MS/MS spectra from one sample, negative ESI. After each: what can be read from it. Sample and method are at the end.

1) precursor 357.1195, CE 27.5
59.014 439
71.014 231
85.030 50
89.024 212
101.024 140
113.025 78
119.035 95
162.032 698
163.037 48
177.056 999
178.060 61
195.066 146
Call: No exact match. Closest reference: Hydroxytyrosol 1-O-glucoside, OCC1OC(OCCc2ccc(O)c(O)c2)C(O)C(O)C1O ([M-H]- 315.1085), shifted by +42.0106 (+C2H2O). Likely C16H22O9, observed as [M-H]-. The scaffold is a hypothesis.
Assigned peaks: 195.066 C10H11O4-; 177.056 C10H9O3-; 119.035 C4H7O4-; 113.025 C5H5O3-; 101.024 C4H5O3-; 89.024 C3H5O3-; 85.030 C4H5O2-; 71.014 C3H3O2-; 59.014 C2H3O2-

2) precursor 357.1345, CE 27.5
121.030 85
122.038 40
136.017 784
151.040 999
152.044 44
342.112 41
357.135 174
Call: C20H22O6, seen as [M-H]-. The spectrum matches pinoresinol, Oc1ccc(C2OCC3C(c4ccc(O)c(OC)c4)OCC23)cc1OC (MSI level 2). (Lignans, neolignans and related compounds / Furanoid lignans).
Assigned peaks: 357.135 C20H21O6- precursor; 151.040 C8H7O3-; 136.017 C7H4O3-•; 121.030 C7H5O2- from *c1ccc(O)c(OC)c1

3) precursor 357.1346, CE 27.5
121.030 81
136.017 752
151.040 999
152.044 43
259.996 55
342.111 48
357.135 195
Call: pinoresinol, C20H22O6, [M-H]-, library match (level 2). SMILES COc1cc(C2OCC3C(c4ccc(O)c(OC)c4)OCC23)ccc1O. Class: Furanoid lignans.
Assigned peaks: 357.135 C20H21O6- precursor; 151.040 C8H7O3-; 136.017 C7H4O3-•; 121.030 C7H5O2- from *c1ccc(O)c(OC)c1

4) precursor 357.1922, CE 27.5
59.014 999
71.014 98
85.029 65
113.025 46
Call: Likely formula C18H30O7 ([M-H]-, ion C18H29O7-).
Assigned peaks: 113.025 C5H5O3-; 85.029 C4H5O2-; 71.014 C3H3O2-; 59.014 C2H3O2-

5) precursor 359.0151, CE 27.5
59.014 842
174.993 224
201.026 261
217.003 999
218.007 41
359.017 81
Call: No confident match or formula.

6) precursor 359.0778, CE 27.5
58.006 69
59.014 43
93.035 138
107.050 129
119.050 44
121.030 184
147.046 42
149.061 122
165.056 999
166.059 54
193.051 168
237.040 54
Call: Likely formula C18H16O8 ([M-H]-, ion C18H15O8-).
Assigned peaks: 237.040 C11H9O6-; 193.051 C10H9O4-; 165.056 C9H9O3-; 149.061 C9H9O2-; 147.046 C9H7O2-; 121.030 C7H5O2-; 119.050 C8H7O-; 107.050 C7H7O-; 93.035 C6H5O-; 59.014 C2H3O2-

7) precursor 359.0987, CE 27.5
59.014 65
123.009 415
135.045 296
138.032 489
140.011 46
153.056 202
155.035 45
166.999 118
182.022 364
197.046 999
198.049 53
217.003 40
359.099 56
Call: Likely formula C15H20O10 ([M-H]-, ion C15H19O10-). Class: Tannins.
Assigned peaks: 359.099 C15H19O10- precursor; 197.046 C9H9O5-; 182.022 C8H6O5-•; 155.035 C7H7O4-; 153.056 C8H9O3-; 138.032 C7H6O3-•; 135.045 C8H7O2-; 59.014 C2H3O2-

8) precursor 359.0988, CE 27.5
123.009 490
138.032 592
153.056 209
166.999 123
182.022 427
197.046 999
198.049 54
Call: Likely formula C15H20O10 ([M-H]-, ion C15H19O10-). Class: Tannins.
Assigned peaks: 197.046 C9H9O5-; 182.022 C8H6O5-•; 153.056 C8H9O3-; 138.032 C7H6O3-•

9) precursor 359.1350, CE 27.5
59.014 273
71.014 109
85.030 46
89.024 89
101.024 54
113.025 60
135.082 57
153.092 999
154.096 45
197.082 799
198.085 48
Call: Likely formula C16H24O9 ([M-H]-, ion C16H23O9-).
Assigned peaks: 197.082 C10H13O4-; 153.092 C9H13O2-; 135.082 C9H11O-; 113.025 C5H5O3-; 101.024 C4H5O3-; 89.024 C3H5O3-; 85.030 C4H5O2-; 71.014 C3H3O2-; 59.014 C2H3O2-

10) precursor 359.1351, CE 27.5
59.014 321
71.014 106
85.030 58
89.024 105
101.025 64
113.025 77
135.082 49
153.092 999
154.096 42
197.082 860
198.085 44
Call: Likely formula C16H24O9 ([M-H]-, ion C16H23O9-).
Assigned peaks: 197.082 C10H13O4-; 153.092 C9H13O2-; 135.082 C9H11O-; 113.025 C5H5O3-; 101.025 C4H5O3-; 89.024 C3H5O3-; 85.030 C4H5O2-; 71.014 C3H3O2-; 59.014 C2H3O2-

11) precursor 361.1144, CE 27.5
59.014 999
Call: Ion formula probably C15H21O10-.
Assigned peaks: 59.014 C2H3O2-

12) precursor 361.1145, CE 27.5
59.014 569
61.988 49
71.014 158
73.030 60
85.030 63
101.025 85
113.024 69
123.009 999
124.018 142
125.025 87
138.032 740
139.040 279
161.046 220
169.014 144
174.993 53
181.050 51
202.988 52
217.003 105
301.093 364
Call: Likely formula C13H18O8 ([M+CH3COO]-, ion C15H21O10-). Class: Organooxygen compounds.
Assigned peaks: 301.093 C13H17O8- (loss of C2H4O2); 181.050 C9H9O4-; 169.014 C7H5O5-; 161.046 C6H9O5-; 139.040 C7H7O3-; 138.032 C7H6O3-•; 125.025 C6H5O3-; 124.018 C6H4O3-•; 113.024 C5H5O3-; 101.025 C4H5O3-; 85.030 C4H5O2-; 73.030 C3H5O2-; 71.014 C3H3O2-; 59.014 C2H3O2-

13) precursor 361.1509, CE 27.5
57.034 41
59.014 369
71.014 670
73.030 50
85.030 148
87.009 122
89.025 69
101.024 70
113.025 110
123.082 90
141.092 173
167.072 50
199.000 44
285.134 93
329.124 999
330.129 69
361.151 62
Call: Composition C16H25O9-; not identified further.
Assigned peaks: 361.151 C16H25O9- precursor; 329.124 C15H21O8- (loss of CH4O); 285.134 C14H21O6- (loss of C2H4O3); 167.072 C9H11O3-; 141.092 C8H13O2-; 123.082 C8H11O-; 113.025 C5H5O3-; 101.024 C4H5O3-; 89.025 C3H5O3-; 87.009 C3H3O3-; 85.030 C4H5O2-; 73.030 C3H5O2-; 71.014 C3H3O2-; 59.014 C2H3O2-; 57.034 C3H5O-

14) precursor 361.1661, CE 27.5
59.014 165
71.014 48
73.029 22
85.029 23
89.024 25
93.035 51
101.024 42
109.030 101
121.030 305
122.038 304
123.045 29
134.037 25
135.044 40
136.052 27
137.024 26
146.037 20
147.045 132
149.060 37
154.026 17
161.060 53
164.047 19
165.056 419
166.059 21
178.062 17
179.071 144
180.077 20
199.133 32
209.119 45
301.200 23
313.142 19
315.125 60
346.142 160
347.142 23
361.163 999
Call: C20H26O6, [M-H]-: Secoisolariciresinol or an isomer (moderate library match). COc1cc(CC(CO)C(CO)Cc2ccc(O)c(OC)c2)ccc1O. Compound class: Lignans, neolignans and related compounds / Dibenzylbutane lignans.
Assigned peaks: 361.163 C20H25O6- precursor; 346.142 C19H22O6-•; 315.125 C18H19O5- (loss of C2H6O); 179.071 C10H11O3-; 165.056 C9H9O3-; 161.060 C10H9O2-; 147.045 C9H7O2-; 137.024 C7H5O3-; 135.044 C8H7O2-; 123.045 C7H7O2-; 122.038 C7H6O2-•; 121.030 C7H5O2-; 109.030 C6H5O2-; 93.035 C6H5O-

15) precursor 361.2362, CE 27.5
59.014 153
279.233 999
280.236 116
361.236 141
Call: Unknown.

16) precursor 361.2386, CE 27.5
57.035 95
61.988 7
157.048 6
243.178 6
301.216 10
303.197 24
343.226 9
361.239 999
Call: Composition C22H33O4-; not identified further.
Assigned peaks: 361.239 C22H33O4- precursor; 303.197 C19H27O3- (loss of C3H6O); 57.035 C3H5O-

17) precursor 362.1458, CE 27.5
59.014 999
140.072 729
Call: Composition C15H24NO9-; not identified further.
Assigned peaks: 140.072 C7H10NO2-; 59.014 C2H3O2-

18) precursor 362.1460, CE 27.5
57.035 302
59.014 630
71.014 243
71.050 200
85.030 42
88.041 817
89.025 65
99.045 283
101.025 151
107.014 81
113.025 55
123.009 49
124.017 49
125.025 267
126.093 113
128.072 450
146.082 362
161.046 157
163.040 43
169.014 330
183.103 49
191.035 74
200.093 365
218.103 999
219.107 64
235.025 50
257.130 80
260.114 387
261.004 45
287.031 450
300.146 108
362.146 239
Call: Ion formula probably C15H24NO9-.
Assigned peaks: 362.146 C15H24NO9- precursor; 300.146 C14H22NO6- (loss of CH2O3); 260.114 C11H18NO6-; 218.103 C9H16NO5-; 200.093 C9H14NO4-; 191.035 C10H7O4-; 183.103 C10H15O3-; 169.014 C7H5O5-; 163.040 C9H7O3-; 161.046 C6H9O5-; 146.082 C6H12NO3-; 128.072 C6H10NO2-; 126.093 C7H12NO-; 125.025 C6H5O3-; 113.025 C5H5O3-; 101.025 C4H5O3-; 99.045 C5H7O2-; 89.025 C3H5O3-; 88.041 C3H6NO2-; 85.030 C4H5O2-; 71.050 C4H7O-; 71.014 C3H3O2-; 59.014 C2H3O2-; 57.035 C3H5O-

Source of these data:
Organism listed for the study: Stachyurus yunnanensis
Mass spectrometer: Q Exactive
Project: Reference metabolome of Stachyurus yunnanensis, several tissues, redundant spectra removed
